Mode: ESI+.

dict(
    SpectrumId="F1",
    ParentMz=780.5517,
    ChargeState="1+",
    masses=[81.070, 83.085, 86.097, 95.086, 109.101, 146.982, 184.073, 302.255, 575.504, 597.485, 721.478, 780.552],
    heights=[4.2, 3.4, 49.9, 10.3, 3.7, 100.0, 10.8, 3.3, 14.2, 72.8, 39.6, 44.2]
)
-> C42H80NNaO8P+; most likely C42H80NO8P as [M+Na]+. No structure assigned. Likely class: Glycerophospholipids. Retention time: 5.4 min.
Peak assignments: m/z 81.070 C6H9+; m/z 86.097 C5H12N+; m/z 95.086 C7H11+; m/z 146.982 C2H5NaO4P+; m/z 575.504 C37H67O4+; m/z 721.478 C39H71NaO8P+; m/z 780.552 C42H80NNaO8P+ (precursor)

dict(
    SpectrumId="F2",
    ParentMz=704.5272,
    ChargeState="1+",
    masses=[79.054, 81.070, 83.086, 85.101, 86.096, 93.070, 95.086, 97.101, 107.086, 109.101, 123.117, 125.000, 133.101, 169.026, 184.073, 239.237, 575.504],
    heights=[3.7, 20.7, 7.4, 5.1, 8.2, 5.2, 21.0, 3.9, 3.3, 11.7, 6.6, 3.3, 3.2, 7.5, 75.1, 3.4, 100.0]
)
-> Composition C38H75NO8P+; not identified further. Likely class: Glycerophospholipids. Retention time: 5.5 min.
Peak assignments: m/z 81.070 C6H9+; m/z 83.086 C6H11+; m/z 85.101 C6H13+; m/z 93.070 C7H9+; m/z 95.086 C7H11+; m/z 109.101 C8H13+; m/z 123.117 C9H15+; m/z 169.026 C4H10O5P+; m/z 184.073 C5H15NO4P+; m/z 575.504 C37H67O4+

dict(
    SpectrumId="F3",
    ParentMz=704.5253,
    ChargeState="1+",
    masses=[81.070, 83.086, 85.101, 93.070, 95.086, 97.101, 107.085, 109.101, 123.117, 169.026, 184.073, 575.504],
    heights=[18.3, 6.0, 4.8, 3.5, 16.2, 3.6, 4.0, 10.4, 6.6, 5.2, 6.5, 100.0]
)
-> Composition C38H75NO8P+; not identified further. Likely class: Glycerophospholipids. Retention time: 5.5 min.
Peak assignments: m/z 81.070 C6H9+; m/z 83.086 C6H11+; m/z 85.101 C6H13+; m/z 95.086 C7H11+; m/z 107.085 C8H11+; m/z 109.101 C8H13+; m/z 123.117 C9H15+; m/z 169.026 C4H10O5P+; m/z 184.073 C5H15NO4P+; m/z 575.504 C37H67O4+

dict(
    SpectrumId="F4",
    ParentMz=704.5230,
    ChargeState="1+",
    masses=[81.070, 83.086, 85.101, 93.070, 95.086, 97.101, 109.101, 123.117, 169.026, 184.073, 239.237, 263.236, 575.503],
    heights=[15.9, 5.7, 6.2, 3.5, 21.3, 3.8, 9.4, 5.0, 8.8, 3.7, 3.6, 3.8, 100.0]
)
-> Composition C38H75NO8P+; not identified further. Likely class: Glycerophospholipids. Retention time: 5.6 min.
Peak assignments: m/z 81.070 C6H9+; m/z 83.086 C6H11+; m/z 85.101 C6H13+; m/z 95.086 C7H11+; m/z 109.101 C8H13+; m/z 123.117 C9H15+; m/z 169.026 C4H10O5P+; m/z 575.503 C37H67O4+

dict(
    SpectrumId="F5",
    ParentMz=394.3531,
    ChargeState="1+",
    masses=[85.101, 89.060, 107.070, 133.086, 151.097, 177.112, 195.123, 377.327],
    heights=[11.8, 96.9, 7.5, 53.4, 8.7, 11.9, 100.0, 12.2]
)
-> C21H48NO5+; most likely C21H44O5 as [M+NH4]+. No structure assigned. Likely class: Organooxygen compounds. Retention time: 5.6 min.
Peak assignments: m/z 85.101 C6H13+; m/z 107.070 C4H11O3+; m/z 151.097 C6H15O4+; m/z 195.123 C8H19O5+; m/z 377.327 C21H45O5+
Possible structures for C21H44O5 [M+NH4]+ (probability): 2-[2-[2-(2-tridecoxyethoxy)ethoxy]ethoxy]ethanol, CCCCCCCCCCCCCOCCOCCOCCOCCO (0.13); 2-[2-[2-(2-tridecan-7-yloxyethoxy)ethoxy]ethoxy]ethanol, CCCCCCC(CCCCCC)OCCOCCOCCOCCO (0.06); CCCCCCCCCCCC(C)OCCOCCOCCOCCO (in silico) (0.04); none of these (0.77)

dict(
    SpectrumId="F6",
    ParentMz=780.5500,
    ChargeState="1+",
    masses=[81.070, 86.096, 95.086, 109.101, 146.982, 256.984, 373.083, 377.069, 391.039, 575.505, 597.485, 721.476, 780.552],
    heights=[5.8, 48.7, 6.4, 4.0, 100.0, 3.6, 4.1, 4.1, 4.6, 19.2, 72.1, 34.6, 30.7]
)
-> C42H80NNaO8P+; most likely C42H80NO8P as [M+Na]+. No structure assigned. Likely class: Glycerophospholipids. Retention time: 5.6 min.
Peak assignments: m/z 81.070 C6H9+; m/z 86.096 C5H12N+; m/z 95.086 C7H11+; m/z 109.101 C8H13+; m/z 146.982 C2H5NaO4P+; m/z 575.505 C37H67O4+; m/z 721.476 C39H71NaO8P+; m/z 780.552 C42H80NNaO8P+ (precursor)

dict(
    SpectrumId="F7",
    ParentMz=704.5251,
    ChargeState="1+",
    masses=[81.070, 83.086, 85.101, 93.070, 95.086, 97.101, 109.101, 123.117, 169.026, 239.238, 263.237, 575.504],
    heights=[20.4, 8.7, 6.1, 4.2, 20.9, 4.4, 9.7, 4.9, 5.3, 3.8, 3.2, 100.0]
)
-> Composition C38H75NO8P+; not identified further. Likely class: Glycerophospholipids. Retention time: 5.6 min.
Peak assignments: m/z 81.070 C6H9+; m/z 83.086 C6H11+; m/z 85.101 C6H13+; m/z 93.070 C7H9+; m/z 95.086 C7H11+; m/z 97.101 C7H13+; m/z 109.101 C8H13+; m/z 123.117 C9H15+; m/z 169.026 C4H10O5P+; m/z 575.504 C37H67O4+

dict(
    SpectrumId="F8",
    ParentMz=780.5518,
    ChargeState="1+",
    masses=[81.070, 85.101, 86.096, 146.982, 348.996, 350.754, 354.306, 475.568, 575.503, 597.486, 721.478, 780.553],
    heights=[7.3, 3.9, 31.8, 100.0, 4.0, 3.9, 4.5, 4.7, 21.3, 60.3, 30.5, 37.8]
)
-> C42H80NNaO8P+; most likely C42H80NO8P as [M+Na]+. No structure assigned. Likely class: Glycerophospholipids. Retention time: 5.6 min.
Peak assignments: m/z 81.070 C6H9+; m/z 86.096 C5H12N+; m/z 146.982 C2H5NaO4P+; m/z 721.478 C39H71NaO8P+; m/z 780.553 C42H80NNaO8P+ (precursor)

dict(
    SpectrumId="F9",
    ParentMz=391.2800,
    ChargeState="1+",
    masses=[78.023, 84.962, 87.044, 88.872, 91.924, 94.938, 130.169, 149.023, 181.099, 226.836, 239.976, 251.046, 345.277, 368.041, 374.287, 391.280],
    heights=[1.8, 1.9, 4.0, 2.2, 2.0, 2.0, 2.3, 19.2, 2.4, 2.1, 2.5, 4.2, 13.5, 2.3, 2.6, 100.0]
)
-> No confident match or formula. Retention time: 5.7 min.

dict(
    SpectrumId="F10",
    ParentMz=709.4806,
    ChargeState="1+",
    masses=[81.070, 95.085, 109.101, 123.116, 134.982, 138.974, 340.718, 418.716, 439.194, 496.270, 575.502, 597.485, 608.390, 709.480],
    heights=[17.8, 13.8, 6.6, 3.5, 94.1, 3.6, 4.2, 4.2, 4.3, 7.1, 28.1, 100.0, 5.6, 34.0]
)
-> C38H71NaO8P+; most likely C38H71O8P as [M+Na]+. No structure assigned. Likely class: Glycerophospholipids. Retention time: 5.7 min.
Peak assignments: m/z 81.070 C6H9+; m/z 95.085 C7H11+; m/z 109.101 C8H13+; m/z 134.982 CH5NaO4P+; m/z 709.480 C38H71NaO8P+ (precursor)
Possible structures for C38H71O8P [M+Na]+ (probability): CCCCCC=CCC=CCCCCCCCC(=O)OC(COC(=O)CCCCCCCCCCCCCCC)COP(=O)(O)OC (0.30); CCCCCC=CCC=CCCCCCCCC(=O)OCC(COP(=O)(O)OC)OC(=O)CCCCCCCCCCCCCCC (in silico) (0.05); CCCCCCC=CCC=CCCCCCCCC(=O)OC(COC(=O)CCCCCCCCCCCCCC)COP(=O)(O)OC (0.04); CCCCCC=CCC=CCCCCCCCCCC(=O)OC(COC(=O)CCCCCCCCCCCCC)COP(=O)(O)OC (0.03); none of these (0.58)

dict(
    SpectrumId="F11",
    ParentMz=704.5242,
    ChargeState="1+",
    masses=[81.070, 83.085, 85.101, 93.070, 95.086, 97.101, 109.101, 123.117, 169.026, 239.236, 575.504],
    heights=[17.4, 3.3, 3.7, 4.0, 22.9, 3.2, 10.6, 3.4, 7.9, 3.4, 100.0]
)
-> Composition C38H75NO8P+; not identified further. Likely class: Glycerophospholipids. Retention time: 5.7 min.
Peak assignments: m/z 81.070 C6H9+; m/z 95.086 C7H11+; m/z 109.101 C8H13+; m/z 169.026 C4H10O5P+; m/z 575.504 C37H67O4+

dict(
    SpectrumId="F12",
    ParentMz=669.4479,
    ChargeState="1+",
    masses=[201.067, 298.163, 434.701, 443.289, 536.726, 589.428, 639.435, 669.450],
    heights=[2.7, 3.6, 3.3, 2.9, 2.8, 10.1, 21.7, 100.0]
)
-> Unknown. Retention time: 5.8 min.

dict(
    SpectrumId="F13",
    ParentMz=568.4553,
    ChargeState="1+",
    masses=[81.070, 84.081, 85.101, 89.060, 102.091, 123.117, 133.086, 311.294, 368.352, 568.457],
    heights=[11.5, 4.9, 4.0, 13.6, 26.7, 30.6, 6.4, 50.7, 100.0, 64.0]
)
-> C33H62NO6+; most likely C33H61NO6 as [M+H]+. No structure assigned. Likely class: Fatty Acyls. Retention time: 5.8 min.
Peak assignments: m/z 81.070 C6H9+; m/z 84.081 C5H10N+; m/z 85.101 C6H13+; m/z 102.091 C5H12NO+; m/z 123.117 C9H15+; m/z 311.294 C20H39O2+; m/z 368.352 C23H46NO2+; m/z 568.457 C33H62NO6+ (precursor)
Possible structures for C33H61NO6 [M+H]+ (probability): CCCCCCCCCCCCCCCCCC(=O)OCCN1C(C)(C)CC(OC(=O)CCC(=O)O)CC1(C)C (in silico) (0.22); none of these (0.78)

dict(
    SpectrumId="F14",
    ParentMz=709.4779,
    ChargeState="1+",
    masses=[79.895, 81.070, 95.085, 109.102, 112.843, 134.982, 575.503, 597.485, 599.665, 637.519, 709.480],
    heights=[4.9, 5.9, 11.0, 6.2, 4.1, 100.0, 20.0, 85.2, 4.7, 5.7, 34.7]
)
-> C38H71NaO8P+; most likely C38H71O8P as [M+Na]+. No structure assigned. Likely class: Glycerophospholipids. Retention time: 5.8 min.
Peak assignments: m/z 81.070 C6H9+; m/z 95.085 C7H11+; m/z 109.102 C8H13+; m/z 134.982 CH5NaO4P+; m/z 709.480 C38H71NaO8P+ (precursor)
Possible structures for C38H71O8P [M+Na]+ (probability): CCCCCC=CCC=CCCCCCCCC(=O)OC(COC(=O)CCCCCCCCCCCCCCC)COP(=O)(O)OC (0.30); CCCCCC=CCC=CCCCCCCCC(=O)OCC(COP(=O)(O)OC)OC(=O)CCCCCCCCCCCCCCC (in silico) (0.05); CCCCCCC=CCC=CCCCCCCCC(=O)OC(COC(=O)CCCCCCCCCCCCCC)COP(=O)(O)OC (0.04); CCCCCC=CCC=CCCCCCCCCCC(=O)OC(COC(=O)CCCCCCCCCCCCC)COP(=O)(O)OC (0.03); none of these (0.58)

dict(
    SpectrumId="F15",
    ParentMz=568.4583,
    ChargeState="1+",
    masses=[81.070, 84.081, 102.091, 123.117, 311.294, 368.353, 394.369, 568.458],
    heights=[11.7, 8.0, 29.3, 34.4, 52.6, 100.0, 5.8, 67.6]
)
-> C33H62NO6+; most likely C33H61NO6 as [M+H]+. No structure assigned. Likely class: Fatty Acyls. Retention time: 5.8 min.
Peak assignments: m/z 81.070 C6H9+; m/z 84.081 C5H10N+; m/z 102.091 C5H12NO+; m/z 123.117 C9H15+; m/z 311.294 C20H39O2+; m/z 368.353 C23H46NO2+; m/z 394.369 C25H48NO2+; m/z 568.458 C33H62NO6+ (precursor)
Possible structures for C33H61NO6 [M+H]+ (probability): CCCCCCCCCCCCCCCCCC(=O)OCCN1C(C)(C)CC(OC(=O)CCC(=O)O)CC1(C)C (in silico) (0.22); none of these (0.78)

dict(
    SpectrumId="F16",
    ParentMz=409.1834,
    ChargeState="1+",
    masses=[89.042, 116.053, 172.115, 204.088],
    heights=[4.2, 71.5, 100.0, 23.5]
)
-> No annotation. Retention time: 5.8 min.

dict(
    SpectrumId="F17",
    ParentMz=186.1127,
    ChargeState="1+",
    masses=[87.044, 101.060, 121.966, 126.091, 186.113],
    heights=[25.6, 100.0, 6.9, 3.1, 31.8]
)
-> Composition C9H16NO3+; not identified further. Retention time: 5.9 min.
Peak assignments: m/z 87.044 C4H7O2+; m/z 101.060 C5H9O2+; m/z 186.113 C9H16NO3+ (precursor)

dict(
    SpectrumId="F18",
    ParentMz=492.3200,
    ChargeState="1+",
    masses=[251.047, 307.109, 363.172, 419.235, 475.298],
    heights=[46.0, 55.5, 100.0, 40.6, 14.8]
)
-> No annotation. Retention time: 6.0 min.

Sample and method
Sample origin: Zea mays
MS platform: Q-Exactive
Preparation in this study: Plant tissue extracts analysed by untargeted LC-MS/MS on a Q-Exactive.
Time: time point T3
Material: sprout
Treatment: uninoculated control
Data set: Corn Time Laps II
Tags: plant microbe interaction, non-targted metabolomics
